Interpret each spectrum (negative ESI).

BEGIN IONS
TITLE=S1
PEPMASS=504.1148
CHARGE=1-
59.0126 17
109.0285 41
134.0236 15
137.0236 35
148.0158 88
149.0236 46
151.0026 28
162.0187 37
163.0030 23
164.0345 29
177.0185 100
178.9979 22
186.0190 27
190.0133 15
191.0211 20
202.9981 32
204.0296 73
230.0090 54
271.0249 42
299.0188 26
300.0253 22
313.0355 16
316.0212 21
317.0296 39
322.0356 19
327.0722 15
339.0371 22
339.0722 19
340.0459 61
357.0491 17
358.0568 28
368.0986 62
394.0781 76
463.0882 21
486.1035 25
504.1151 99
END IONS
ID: Ion C23H22NO12-, likely [M-H]- of C23H23NO12; structure open. CE 27.5.
Assigned peaks: 137.0236 C7H5O3-; 149.0236 C8H5O3-; 164.0345 C8H6NO3-; 177.0185 C9H5O4-; 204.0296 C10H6NO4-; 313.0355 C16H9O7-; 317.0296 C15H9O8-; 327.0722 C14H15O9-; 339.0371 C14H11O10-; 339.0722 C15H15O9-; 340.0459 C17H10NO7-; 357.0491 C17H11NO8-•; 358.0568 C17H12NO8-; 368.0986 C16H18NO9-; 394.0781 C17H16NO10-; 463.0882 C21H19O12-; 486.1035 C23H20NO11-; 504.1151 precursor

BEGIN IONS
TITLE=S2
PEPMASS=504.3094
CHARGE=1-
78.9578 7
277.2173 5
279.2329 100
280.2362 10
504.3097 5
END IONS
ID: Ion C25H47NO7P-, likely [M-H]- of C25H48NO7P; structure open. Likely class: Glycerophospholipids. CE 27.5.
Assigned peaks: 277.2173 C18H29O2-; 279.2329 C18H31O2-; 504.3097 precursor
Ranked candidates for C25H48NO7P [M-H]-: CCCCCC=CCC=CCCCCCCCC(=O)OCC(O)COP(=O)(O)OCCN(C)C (in silico), p=0.13; CCCCCC=CCC=CCCCCCCCC(=O)OC(CO)COP(=O)(O)OCCN(C)C, p=0.13; none of these, p=0.74

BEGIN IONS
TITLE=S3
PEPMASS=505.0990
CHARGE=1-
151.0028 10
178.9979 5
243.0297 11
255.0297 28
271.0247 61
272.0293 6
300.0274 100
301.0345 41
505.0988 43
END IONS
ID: Putatively Quercetin-3-O-glucosyl-6''-acetate (C23H22O13, [M-H]-): CC(=O)OCC1OC(Oc2c(-c3ccc(O)c(O)c3)oc3cc(O)cc(O)c3c2=O)C(O)C(O)C1O Regioisomers cannot be ruled out by MS2. (Flavonoids). CE 27.5.
Assigned peaks: 243.0297 C13H7O5-; 300.0274 C15H8O7-•; 505.0988 precursor

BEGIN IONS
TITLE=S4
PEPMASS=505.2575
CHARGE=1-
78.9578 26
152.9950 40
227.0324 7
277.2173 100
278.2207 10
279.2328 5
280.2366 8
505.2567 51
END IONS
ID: LPG 18:3, C24H43O9P, [M-H]-; lysophosphatidylglycerol by its class-specific fragments. Double-bond position and branching are not determined. CE 27.5.
Assigned peaks: 152.9950 C3H6O5P-; 227.0324 C6H12O7P-; 277.2173 C18H29O2-; 279.2328 C18H31O2-; 505.2567 precursor

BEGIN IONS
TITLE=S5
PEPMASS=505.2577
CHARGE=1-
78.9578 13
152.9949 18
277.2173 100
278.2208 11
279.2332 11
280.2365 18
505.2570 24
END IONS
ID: Level 3: LPG 18:3 | C24H43O9P | [M-H]-. CE 27.5.
Assigned peaks: 277.2173 C18H29O2-; 279.2332 C18H31O2-; 505.2570 precursor

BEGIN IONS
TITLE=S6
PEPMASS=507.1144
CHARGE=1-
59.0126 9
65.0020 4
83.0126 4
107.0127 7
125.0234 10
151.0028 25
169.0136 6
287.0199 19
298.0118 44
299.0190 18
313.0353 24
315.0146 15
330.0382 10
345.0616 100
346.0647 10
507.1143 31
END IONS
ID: Ion C23H23O13-, likely [M-H]- of C23H24O13; structure open. CE 27.5.
Assigned peaks: 169.0136 C7H5O5-; 313.0353 C16H9O7-; 345.0616 C17H13O8-; 507.1143 precursor

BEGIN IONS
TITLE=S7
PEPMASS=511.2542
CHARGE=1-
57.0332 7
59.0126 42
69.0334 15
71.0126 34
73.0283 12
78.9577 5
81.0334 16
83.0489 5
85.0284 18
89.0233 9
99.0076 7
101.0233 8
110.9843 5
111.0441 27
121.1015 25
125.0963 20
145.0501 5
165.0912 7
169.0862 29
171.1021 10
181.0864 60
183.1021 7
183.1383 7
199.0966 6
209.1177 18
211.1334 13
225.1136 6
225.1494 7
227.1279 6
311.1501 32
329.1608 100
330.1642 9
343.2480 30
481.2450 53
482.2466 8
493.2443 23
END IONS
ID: Ion C26H39O10-, likely [M-H]- of C26H40O10; structure open. CE 27.5.
Assigned peaks: 121.1015 C9H13-; 125.0963 C8H13O-; 145.0501 C6H9O4-; 169.0862 C9H13O3-; 171.1021 C9H15O3-; 181.0864 C10H13O3-; 183.1021 C10H15O3-; 183.1383 C11H19O2-; 209.1177 C12H17O3-; 211.1334 C12H19O3-; 225.1136 C12H17O4-; 225.1494 C13H21O3-; 311.1501 C16H23O6-; 329.1608 C16H25O7-; 481.2450 C25H37O9-; 493.2443 C26H37O9-

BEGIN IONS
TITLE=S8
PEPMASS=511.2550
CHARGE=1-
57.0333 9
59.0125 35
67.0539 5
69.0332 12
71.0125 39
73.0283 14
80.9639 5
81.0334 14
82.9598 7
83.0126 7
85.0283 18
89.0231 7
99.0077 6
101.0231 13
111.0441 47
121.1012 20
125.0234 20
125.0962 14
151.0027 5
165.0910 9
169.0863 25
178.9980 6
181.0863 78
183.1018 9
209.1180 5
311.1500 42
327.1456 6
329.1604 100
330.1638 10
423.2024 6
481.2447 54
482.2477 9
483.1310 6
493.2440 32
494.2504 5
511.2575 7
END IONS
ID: Ion C26H39O10-, likely [M-H]- of C26H40O10; structure open. CE 27.5.
Assigned peaks: 169.0863 C9H13O3-; 181.0863 C10H13O3-; 209.1180 C12H17O3-; 311.1500 C16H23O6-; 327.1456 C16H23O7-; 329.1604 C16H25O7-; 423.2024 C22H31O8-; 481.2447 C25H37O9-; 493.2440 C26H37O9-; 511.2575 precursor

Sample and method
Source given for the study: Albizia julibrissin
Instrument: Q Exactive
Data set: Reference metabolome of Albizia julibrissin, several tissues, redundant spectra removed
